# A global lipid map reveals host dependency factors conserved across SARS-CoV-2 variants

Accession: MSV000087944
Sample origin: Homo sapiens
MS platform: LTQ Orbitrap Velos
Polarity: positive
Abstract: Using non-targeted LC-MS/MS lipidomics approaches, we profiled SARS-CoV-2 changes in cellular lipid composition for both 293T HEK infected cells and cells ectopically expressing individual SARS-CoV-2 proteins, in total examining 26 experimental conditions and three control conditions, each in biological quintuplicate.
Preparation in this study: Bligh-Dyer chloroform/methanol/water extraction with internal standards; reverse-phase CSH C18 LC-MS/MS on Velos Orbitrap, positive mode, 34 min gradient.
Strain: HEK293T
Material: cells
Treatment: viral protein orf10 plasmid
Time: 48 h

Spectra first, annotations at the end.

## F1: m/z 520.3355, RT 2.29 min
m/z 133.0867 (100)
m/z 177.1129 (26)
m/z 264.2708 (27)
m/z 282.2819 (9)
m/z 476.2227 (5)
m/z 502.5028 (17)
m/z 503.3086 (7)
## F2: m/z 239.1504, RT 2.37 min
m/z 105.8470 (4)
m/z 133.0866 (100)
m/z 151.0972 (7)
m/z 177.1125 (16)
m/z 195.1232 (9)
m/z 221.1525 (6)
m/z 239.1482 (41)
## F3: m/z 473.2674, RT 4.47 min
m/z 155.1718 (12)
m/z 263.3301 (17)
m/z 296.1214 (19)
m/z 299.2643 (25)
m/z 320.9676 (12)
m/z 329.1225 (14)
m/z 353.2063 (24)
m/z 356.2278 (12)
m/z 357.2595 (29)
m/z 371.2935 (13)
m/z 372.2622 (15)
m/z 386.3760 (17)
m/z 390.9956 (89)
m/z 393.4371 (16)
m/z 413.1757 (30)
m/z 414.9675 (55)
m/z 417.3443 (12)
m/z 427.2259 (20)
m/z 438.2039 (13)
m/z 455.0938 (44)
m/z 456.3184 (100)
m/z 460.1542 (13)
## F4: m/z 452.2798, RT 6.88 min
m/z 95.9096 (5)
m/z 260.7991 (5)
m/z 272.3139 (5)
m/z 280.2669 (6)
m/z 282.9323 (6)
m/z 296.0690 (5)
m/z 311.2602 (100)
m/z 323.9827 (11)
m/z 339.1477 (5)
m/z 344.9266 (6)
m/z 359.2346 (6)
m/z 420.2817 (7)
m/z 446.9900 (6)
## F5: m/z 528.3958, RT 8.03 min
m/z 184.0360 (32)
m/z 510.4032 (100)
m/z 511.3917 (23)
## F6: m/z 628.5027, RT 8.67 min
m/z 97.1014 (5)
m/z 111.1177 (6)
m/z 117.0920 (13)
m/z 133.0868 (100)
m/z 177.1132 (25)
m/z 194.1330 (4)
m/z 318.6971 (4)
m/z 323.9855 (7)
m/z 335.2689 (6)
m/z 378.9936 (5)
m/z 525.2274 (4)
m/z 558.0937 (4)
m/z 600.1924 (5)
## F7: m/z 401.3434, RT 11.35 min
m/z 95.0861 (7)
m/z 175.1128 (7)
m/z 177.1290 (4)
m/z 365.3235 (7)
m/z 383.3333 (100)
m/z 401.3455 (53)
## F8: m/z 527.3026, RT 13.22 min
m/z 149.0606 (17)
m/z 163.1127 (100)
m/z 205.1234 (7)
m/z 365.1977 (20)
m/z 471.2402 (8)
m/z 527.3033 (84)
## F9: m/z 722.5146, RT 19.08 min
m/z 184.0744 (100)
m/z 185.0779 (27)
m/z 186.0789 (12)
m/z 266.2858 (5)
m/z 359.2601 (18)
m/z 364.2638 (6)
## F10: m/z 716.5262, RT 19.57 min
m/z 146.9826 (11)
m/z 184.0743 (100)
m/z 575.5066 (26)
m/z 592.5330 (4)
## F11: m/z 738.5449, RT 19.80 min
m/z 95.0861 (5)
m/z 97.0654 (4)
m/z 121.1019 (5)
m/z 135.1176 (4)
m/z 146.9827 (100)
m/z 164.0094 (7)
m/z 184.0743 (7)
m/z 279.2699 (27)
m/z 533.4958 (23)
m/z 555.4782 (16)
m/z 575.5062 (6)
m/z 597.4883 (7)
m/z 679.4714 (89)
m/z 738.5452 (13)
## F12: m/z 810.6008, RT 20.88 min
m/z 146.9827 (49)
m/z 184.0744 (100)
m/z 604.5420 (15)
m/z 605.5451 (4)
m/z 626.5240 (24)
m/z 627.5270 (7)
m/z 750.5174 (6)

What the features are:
F1 (520.3355): Main product ions: 264.2708 C18H34N+, 177.1129 C8H17O4+, 133.0867 C6H13O3+. Ion formula C22H50NO12+; adduct and structure open. Class: Organooxygen compounds.
F2 (239.1504): pentaethylene glycol, OCCOCCOCCOCCOCCO; C10H22O6, [M+H]+. No standard was run. Class: Organooxygen compounds.
Candidates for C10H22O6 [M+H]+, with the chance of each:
  pentaethylene glycol, OCCOCCOCCOCCOCCO, p=92%
  not listed, p=8%
F3 (473.2674): Unassigned.
F4 (452.2798): Fragments are those of a lysophosphatidylethanolamine. Mass fits LPE 16:1, C21H42NO7P, as [M+H]+.
F5 (528.3958): Not annotated.
F6 (628.5027): C32H70NO10+; most likely C32H66O10 as [M+NH4]+. No structure assigned. Class: Organooxygen compounds.
Candidates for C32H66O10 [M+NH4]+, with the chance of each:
  CCCCCCCCCCCCCCOCCOCCOCCOCCOCCOCCOCCOCCOCCO, p=48%
  not listed, p=52%
F7 (401.3434): C27H45O2+; most likely C27H44O2 as [M+H]+. No structure assigned.
Candidates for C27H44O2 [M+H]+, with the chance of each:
  7-Oxocholesterol, CC(C)CCCC(C)C1CCC2C3C(=O)C=C4CC(O)CCC4(C)C3CCC12C, p=27%
  5.alpha.Cholest-7-ene-3.beta.ol-6-one, CC(C)CCCC(C)C1CCC2C3=CC(=O)C4CC(O)CCC4(C)C3CCC21C, p=10%
  alfacalcidol, C=C1C(=CC=C2CCCC3(C)C2CCC3C(C)CCCC(C)C)CC(O)CC1O, p=7%
  7-Dehydrocholesterol 5,6-oxide, CC(C)CCCC(C)C1CCC2C3=CC4OC45CC(O)CCC5(C)C3CCC21C, p=6%
  CC(C)CCCC(C)C1CCC2C3C(C=O)=C4CC(O)CCC4(C)C3CCC12C, p=4%
  not listed, p=46%
F8 (527.3026): Main product ions: 471.2402 C27H35O7+, 365.1977 C20H29O6+, 163.1127 C11H15O+, 149.0606 C9H9O2+. Tentative composition C31H43O7+.
F9 (722.5146): Ion formula C41H73NO7P+; adduct and structure open.
F10 (716.5262): Ion formula C39H75NO8P+; adduct and structure open.
F11 (738.5449): C40H78NNaO7P+; most likely C40H78NO7P as [M+Na]+. No structure assigned.
F12 (810.6008): C46H85NO8P+; most likely C46H84NO8P as [M+H]+. No structure assigned. Class: Glycerophospholipids.
